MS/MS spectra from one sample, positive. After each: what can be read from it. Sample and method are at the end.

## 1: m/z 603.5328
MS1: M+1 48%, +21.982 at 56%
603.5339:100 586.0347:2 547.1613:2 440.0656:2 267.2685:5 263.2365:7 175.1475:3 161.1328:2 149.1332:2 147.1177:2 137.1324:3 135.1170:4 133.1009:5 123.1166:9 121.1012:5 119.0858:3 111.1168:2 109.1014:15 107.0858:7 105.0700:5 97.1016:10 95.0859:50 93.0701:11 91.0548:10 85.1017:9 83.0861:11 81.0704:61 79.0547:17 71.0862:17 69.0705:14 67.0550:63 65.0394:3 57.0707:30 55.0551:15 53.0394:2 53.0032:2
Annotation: Ion formula C39H71O4+; adduct and structure open. Class: Glycerolipids. RT = 6.9 min Collision energy 40.

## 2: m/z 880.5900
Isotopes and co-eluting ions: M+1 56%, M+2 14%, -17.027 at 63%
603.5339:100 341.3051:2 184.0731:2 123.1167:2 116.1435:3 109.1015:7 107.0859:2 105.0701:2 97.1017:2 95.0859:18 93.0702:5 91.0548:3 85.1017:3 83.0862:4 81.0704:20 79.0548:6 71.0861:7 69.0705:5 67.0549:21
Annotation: Lipid: PI 36:2 (C45H83O13P, [M+NH4]+). RT = 6.9 min Collision energy 40.

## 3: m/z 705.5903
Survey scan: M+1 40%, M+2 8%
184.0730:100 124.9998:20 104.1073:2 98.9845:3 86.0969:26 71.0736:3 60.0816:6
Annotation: [M+H]+ of SM 34:0;O2, C39H81N2O6P (rule-based lipid annotation). Only the total of carbons and double bonds is known. RT = 6.9 min Collision energy 40.

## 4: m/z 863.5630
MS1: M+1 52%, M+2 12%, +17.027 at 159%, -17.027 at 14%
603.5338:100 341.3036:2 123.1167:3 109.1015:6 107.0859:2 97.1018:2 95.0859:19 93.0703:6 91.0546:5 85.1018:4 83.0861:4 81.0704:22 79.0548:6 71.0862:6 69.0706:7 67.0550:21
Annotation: Likely formula C45H83O13P ([M+H]+, ion C45H84O13P+). Class: Glycerophospholipids. RT = 6.9 min Collision energy 40.

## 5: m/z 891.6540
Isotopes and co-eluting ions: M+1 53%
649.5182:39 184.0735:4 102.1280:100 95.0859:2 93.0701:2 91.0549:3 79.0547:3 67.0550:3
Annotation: Unknown. RT = 7.0 min Collision energy 40.

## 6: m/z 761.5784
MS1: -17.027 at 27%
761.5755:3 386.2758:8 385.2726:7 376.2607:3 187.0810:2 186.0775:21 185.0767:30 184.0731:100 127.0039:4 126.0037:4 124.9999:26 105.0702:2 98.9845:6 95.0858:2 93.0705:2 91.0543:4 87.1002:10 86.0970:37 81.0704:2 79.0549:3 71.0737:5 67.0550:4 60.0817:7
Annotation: Ion formula C41H82N2O8P+; adduct and structure open. This ion alone may not settle the call. RT = 7.0 min Collision energy 40.

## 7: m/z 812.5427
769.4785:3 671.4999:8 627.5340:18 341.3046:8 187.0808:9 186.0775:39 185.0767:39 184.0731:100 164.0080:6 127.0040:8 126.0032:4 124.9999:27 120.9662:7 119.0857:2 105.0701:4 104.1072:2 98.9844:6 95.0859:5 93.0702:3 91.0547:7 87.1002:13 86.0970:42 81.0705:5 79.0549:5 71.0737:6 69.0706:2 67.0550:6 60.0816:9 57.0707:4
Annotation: Ion formula C44H79NO10P+; adduct and structure open. Class: Glycerophospholipids. RT = 7.0 min Collision energy 40.

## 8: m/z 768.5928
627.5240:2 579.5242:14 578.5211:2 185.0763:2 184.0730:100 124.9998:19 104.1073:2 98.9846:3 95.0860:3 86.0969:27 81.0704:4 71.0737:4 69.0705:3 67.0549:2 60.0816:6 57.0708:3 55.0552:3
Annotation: Ion formula C44H83NO7P+; adduct and structure open. RT = 7.0 min Collision energy 40.

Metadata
Sample origin: Mus musculus
Instrument: Thermo Q Exactive Plus Orbitrap
Material: heart
Method: positive ion mode, reversed phase C18
Time: 2 weeks post-surgery
Genotype: Fgf21 floxed control (wild type)
Treatment: sham surgery (control)
Sample: surgery: Sham
Project: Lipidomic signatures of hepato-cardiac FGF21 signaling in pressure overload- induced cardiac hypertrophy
